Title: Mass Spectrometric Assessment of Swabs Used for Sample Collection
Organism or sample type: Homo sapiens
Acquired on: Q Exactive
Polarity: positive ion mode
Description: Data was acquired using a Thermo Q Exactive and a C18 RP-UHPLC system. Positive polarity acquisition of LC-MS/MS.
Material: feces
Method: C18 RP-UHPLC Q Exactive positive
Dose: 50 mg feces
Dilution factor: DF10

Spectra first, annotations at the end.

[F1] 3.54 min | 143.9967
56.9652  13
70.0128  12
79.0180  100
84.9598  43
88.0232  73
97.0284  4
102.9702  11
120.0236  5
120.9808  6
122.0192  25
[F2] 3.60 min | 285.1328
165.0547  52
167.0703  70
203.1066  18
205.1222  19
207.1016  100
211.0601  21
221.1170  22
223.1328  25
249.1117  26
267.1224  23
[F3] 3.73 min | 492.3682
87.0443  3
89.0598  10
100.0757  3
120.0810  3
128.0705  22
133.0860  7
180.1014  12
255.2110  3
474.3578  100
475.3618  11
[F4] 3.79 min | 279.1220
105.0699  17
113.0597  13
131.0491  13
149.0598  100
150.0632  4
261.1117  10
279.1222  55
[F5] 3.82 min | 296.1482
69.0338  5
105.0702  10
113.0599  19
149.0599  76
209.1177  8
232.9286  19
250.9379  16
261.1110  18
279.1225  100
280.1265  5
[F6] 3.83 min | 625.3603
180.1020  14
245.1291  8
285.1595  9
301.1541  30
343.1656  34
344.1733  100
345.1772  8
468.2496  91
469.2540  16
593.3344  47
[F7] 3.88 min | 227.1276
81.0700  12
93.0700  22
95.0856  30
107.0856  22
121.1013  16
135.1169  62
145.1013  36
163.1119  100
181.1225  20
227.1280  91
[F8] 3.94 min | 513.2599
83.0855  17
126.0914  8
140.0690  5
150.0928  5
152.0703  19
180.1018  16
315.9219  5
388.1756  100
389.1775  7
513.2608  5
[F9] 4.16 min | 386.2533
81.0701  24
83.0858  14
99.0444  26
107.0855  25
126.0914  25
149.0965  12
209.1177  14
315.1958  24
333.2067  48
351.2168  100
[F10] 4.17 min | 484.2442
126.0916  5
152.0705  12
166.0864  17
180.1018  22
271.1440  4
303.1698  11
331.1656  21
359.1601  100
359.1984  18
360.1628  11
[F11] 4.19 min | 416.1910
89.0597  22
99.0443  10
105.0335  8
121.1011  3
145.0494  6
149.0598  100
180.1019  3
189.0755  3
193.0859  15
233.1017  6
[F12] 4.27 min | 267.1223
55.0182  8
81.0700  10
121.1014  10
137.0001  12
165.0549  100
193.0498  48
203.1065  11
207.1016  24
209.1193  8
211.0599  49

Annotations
F1 (143.9967): No annotation.
F2 (285.1328): Likely formula C14H20O6 ([M+H]+, ion C14H21O6+).
Fragment ions: 267.1224 C14H19O5+ (loss of H2O); 249.1117 C14H17O4+ (loss of 2 H2O); 223.1328 C13H19O3+ (loss of CH2O3); 221.1170 C13H17O3+ (loss of CH2O2 + H2O); 211.0601 C10H11O5+ (loss of C4H10O); 207.1016 C12H15O3+ (loss of C2H6O3); 205.1222 C13H17O2+ (loss of CH4O4); 203.1066 C13H15O2+ (loss of CH6O4); 167.0703 C9H11O3+; 165.0547 C9H9O3+
Possible structures for C14H20O6 [M+H]+ (probability): Cc1c(CCCC(C)O)oc(CCC(=O)O)c1C(=O)O: 21%; something else: 79%
F3 (492.3682): Likely formula C29H49NO5 ([M+H]+, ion C29H50NO5+). Class: Steroids and steroid derivatives.
Fragment ions: 474.3578 C29H48NO4+ (loss of H2O); 180.1014 C10H14NO2+; 128.0705 C6H10NO2+
F4 (279.1220): Ion formula C15H19O5+; adduct and structure open.
Fragment ions: 279.1222 C15H19O5+ precursor; 261.1117 C15H17O4+ (loss of H2O); 149.0598 C9H9O2+; 131.0491 C9H7O+; 113.0597 C6H9O2+; 105.0699 C8H9+
F5 (296.1482): Likely formula C15H18O5 ([M+NH4]+, ion C15H22NO5+).
Fragment ions: 279.1225 C15H19O5+ (loss of NH3); 261.1110 C15H17O4+ (loss of H2O + NH3); 209.1177 C12H17O3+ (loss of C3H5NO2); 149.0599 C9H9O2+; 113.0599 C6H9O2+; 105.0702 C8H9+; 69.0338 C4H5O+
F6 (625.3603): Likely formula C34H48N4O7 ([M+H]+, ion C34H49N4O7+).
Fragment ions: 593.3344 C33H45N4O6+ (loss of CH4O); 468.2496 C26H34N3O5+; 344.1733 C19H24N2O4+•; 343.1656 C19H23N2O4+; 301.1541 C17H21N2O3+; 285.1595 C17H21N2O2+; 245.1291 C14H17N2O2+; 180.1020 C10H14NO2+
F7 (227.1276): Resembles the [M+H]+ spectrum of Dodecanedioic acid (O=C(O)CCCCCCCCCCC(=O)O, m/z 231.1591); the precursor differs by -H4. Formula C12H18O4, [M+H]+. Treat the relationship as a lead only.
Fragment ions: 227.1280 C12H19O4+ precursor; 181.1225 C11H17O2+ (loss of CH2O2); 163.1119 C11H15O+ (loss of CH2O2 + H2O); 145.1013 C11H13+ (loss of CH6O4); 135.1169 C10H15+ (loss of C2H4O4); 121.1013 C9H13+; 107.0856 C8H11+; 95.0856 C7H11+; 93.0700 C7H9+; 81.0700 C6H9+
F8 (513.2599): Unassigned.
F9 (386.2533): Ion formula C20H36NO6+; adduct and structure open.
Fragment ions: 351.2168 C20H31O5+ (loss of H2O + NH3); 333.2067 C20H29O4+ (loss of 2 H2O + NH3); 315.1958 C20H27O3+ (loss of H9NO3); 209.1177 C12H17O3+; 149.0965 C10H13O+; 107.0855 C8H11+; 99.0444 C5H7O2+; 83.0858 C6H11+; 81.0701 C6H9+
F10 (484.2442): Likely formula C26H33N3O6 ([M+H]+, ion C26H34N3O6+). Class: Tetrapyrroles and derivatives.
Fragment ions: 359.1601 C19H23N2O5+; 331.1656 C18H23N2O4+; 303.1698 C17H23N2O3+; 271.1440 C16H19N2O2+; 180.1018 C10H14NO2+; 166.0864 C9H12NO2+; 152.0705 C8H10NO2+; 126.0916 C7H12NO+
F11 (416.1910): Likely formula C19H26O9 ([M+NH4]+, ion C19H30NO9+). Class: Benzene and substituted derivatives.
Fragment ions: 233.1017 C10H17O6+; 193.0859 C11H13O3+; 149.0598 C9H9O2+; 145.0494 C6H9O4+; 105.0335 C7H5O+; 99.0443 C5H7O2+; 89.0597 C4H9O2+
Possible structures for C19H26O9 [M+NH4]+ (probability): O=C(CCC(=O)OCCOCCOC(=O)c1ccccc1)OCCOCCO (in silico): 21%; something else: 79%
F12 (267.1223): Ion formula C14H19O5+; adduct and structure open.
Fragment ions: 211.0599 C10H11O5+ (loss of C4H8); 207.1016 C12H15O3+ (loss of C2H4O2); 203.1065 C13H15O2+ (loss of CH2O2 + H2O); 193.0498 C10H9O4+ (loss of C4H10O); 165.0549 C9H9O3+; 121.1014 C9H13+; 81.0700 C6H9+; 55.0182 C3H3O+
